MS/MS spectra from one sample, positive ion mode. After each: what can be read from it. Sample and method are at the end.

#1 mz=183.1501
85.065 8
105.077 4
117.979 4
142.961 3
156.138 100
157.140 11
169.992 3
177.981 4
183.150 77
Likely formula C10H18N2O ([M+H]+, ion C10H19N2O+). Estimated probability 0.95. Eluted at 3.4 min.
Peak formulas, by exact mass: m/z 183.150 precursor; m/z 156.138 C9H18NO+ (loss of HCN); m/z 85.065 C5H9O+ (loss of C5H10N2)

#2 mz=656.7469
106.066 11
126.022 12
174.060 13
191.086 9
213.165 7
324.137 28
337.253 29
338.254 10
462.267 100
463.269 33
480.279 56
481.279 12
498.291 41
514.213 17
No confident match or formula. Eluted at 3.5 min.

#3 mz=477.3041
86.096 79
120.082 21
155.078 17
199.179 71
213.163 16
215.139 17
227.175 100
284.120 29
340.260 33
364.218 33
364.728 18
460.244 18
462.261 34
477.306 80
Likely formula C23H42N4O5 ([M+Na]+, ion C23H42N4NaO5+). Likely class: Polypeptides. Another ion of the same compound would help confirm this. Estimated probability 0.91. Eluted at 3.5 min.
Peak formulas, by exact mass: m/z 477.306 precursor; m/z 227.175 C12H23N2O2+; m/z 215.139 C10H19N2O3+; m/z 213.163 C16H21+; m/z 86.096 C5H12N+

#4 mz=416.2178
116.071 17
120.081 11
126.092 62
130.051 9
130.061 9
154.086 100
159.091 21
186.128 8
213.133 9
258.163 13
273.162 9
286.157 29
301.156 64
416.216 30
Likely formula C22H29N3O5 ([M+H]+, ion C22H30N3O5+). Estimated probability 0.92. Eluted at 3.6 min.
Peak formulas, by exact mass: m/z 416.216 precursor; m/z 301.156 C17H21N2O3+; m/z 286.157 C18H22O3+•; m/z 273.162 C21H21+; m/z 186.128 C13H16N+; m/z 159.091 C10H11N2+; m/z 154.086 C8H12NO2+; m/z 130.061 C4H8N3O2+; m/z 126.092 C7H12NO+; m/z 120.081 C8H10N+; m/z 116.071 C5H10NO2+
Ranked candidates for C22H29N3O5 [M+H]+: CCC(=O)N1CCCC1C(=O)NC(Cc1ccccc1)C(=O)N1CCCC1C(=O)O (in silico): 0.12; other: 0.88

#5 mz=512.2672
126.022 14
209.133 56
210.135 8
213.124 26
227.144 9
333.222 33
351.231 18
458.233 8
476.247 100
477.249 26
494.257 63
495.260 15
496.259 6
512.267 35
The ion is C26H42NO7S+. Likely class: Steroids and steroid derivatives. Estimated probability 1.00. Eluted at 3.7 min.
Peak formulas, by exact mass: m/z 512.267 precursor; m/z 494.257 C26H40NO6S+ (loss of H2O); m/z 476.247 C26H38NO5S+ (loss of 2 H2O); m/z 351.231 C24H31O2+; m/z 333.222 C24H29O+; m/z 209.133 C16H17+; m/z 126.022 C2H8NO3S+

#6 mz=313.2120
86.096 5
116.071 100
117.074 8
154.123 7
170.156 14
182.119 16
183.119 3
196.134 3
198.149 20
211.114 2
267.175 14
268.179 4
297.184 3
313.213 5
Likely formula C16H28N2O4 ([M+H]+, ion C16H29N2O4+). Likely class: Carboxylic acids and derivatives. Estimated probability 0.99. Eluted at 4.0 min.
Peak formulas, by exact mass: m/z 313.213 precursor; m/z 198.149 C11H20NO2+; m/z 154.123 C9H16NO+; m/z 116.071 C5H10NO2+; m/z 86.096 C5H12N+

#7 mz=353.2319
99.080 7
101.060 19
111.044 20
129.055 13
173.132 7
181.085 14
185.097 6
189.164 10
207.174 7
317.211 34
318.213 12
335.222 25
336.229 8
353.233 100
The ion is C20H33O5+. Estimated probability 1.00. Eluted at 4.1 min.
Peak formulas, by exact mass: m/z 353.233 precursor; m/z 336.229 C20H32O4+•; m/z 335.222 C20H31O4+ (loss of H2O); m/z 317.211 C20H29O3+ (loss of 2 H2O); m/z 207.174 C14H23O+; m/z 189.164 C14H21+; m/z 185.097 C13H13O+; m/z 181.085 C10H13O3+; m/z 173.132 C13H17+; m/z 129.055 C6H9O3+; m/z 111.044 C6H7O2+; m/z 101.060 C5H9O2+; m/z 99.080 C6H11O+

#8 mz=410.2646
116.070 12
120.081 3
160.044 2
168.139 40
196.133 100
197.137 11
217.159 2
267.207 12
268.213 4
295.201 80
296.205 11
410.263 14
Likely formula C21H35N3O5 ([M+H]+, ion C21H36N3O5+). Likely class: Carboxylic acids and derivatives. Estimated probability 0.98. Eluted at 4.2 min.
Peak formulas, by exact mass: m/z 410.263 precursor; m/z 295.201 C16H27N2O3+; m/z 267.207 C15H27N2O2+; m/z 196.133 C11H18NO2+; m/z 168.139 C10H18NO+; m/z 116.070 C5H10NO2+

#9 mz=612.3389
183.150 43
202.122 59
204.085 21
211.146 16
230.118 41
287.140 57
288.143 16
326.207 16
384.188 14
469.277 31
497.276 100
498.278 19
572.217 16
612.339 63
Likely formula C32H45N5O7 ([M+H]+, ion C32H46N5O7+). Estimated probability 0.90. Eluted at 4.5 min.
Peak formulas, by exact mass: m/z 612.339 precursor; m/z 497.276 C27H37N4O5+; m/z 469.277 C23H39N3O7+•; m/z 384.188 C16H26N5O6+; m/z 326.207 C16H28N3O4+; m/z 287.140 C16H19N2O3+; m/z 230.118 C14H16NO2+; m/z 202.122 C13H16NO+; m/z 183.150 C10H19N2O+

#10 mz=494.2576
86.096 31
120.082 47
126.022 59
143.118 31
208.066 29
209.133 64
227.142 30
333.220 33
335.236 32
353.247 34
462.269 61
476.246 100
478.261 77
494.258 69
The ion is C26H40NO6S+. Likely class: Steroids and steroid derivatives. Estimated probability 0.94. Eluted at 4.5 min.
Peak formulas, by exact mass: m/z 494.258 precursor; m/z 476.246 C26H38NO5S+ (loss of H2O); m/z 353.247 C24H33O2+; m/z 335.236 C24H31O+; m/z 333.220 C24H29O+; m/z 227.142 C16H19O+; m/z 209.133 C16H17+; m/z 126.022 C2H8NO3S+; m/z 86.096 C5H12N+

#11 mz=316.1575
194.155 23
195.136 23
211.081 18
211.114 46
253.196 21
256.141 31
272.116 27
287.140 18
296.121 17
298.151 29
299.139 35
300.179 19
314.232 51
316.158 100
Unassigned. Eluted at 4.5 min.

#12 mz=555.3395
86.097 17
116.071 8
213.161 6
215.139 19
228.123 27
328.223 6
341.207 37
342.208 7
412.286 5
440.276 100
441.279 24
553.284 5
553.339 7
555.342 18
Likely formula C27H46N4O8 ([M+H]+, ion C27H47N4O8+). Likely class: Carboxylic acids and derivatives. Estimated probability 0.92. Eluted at 4.6 min.
Peak formulas, by exact mass: m/z 555.342 precursor; m/z 440.276 C22H38N3O6+; m/z 412.286 C26H38NO3+; m/z 341.207 C17H29N2O5+; m/z 328.223 C16H30N3O4+; m/z 228.123 C11H18NO4+; m/z 215.139 C10H19N2O3+; m/z 116.071 C5H10NO2+; m/z 86.097 C5H12N+

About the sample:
Source: Mus musculus
Mass spectrometer: maXis
Preparation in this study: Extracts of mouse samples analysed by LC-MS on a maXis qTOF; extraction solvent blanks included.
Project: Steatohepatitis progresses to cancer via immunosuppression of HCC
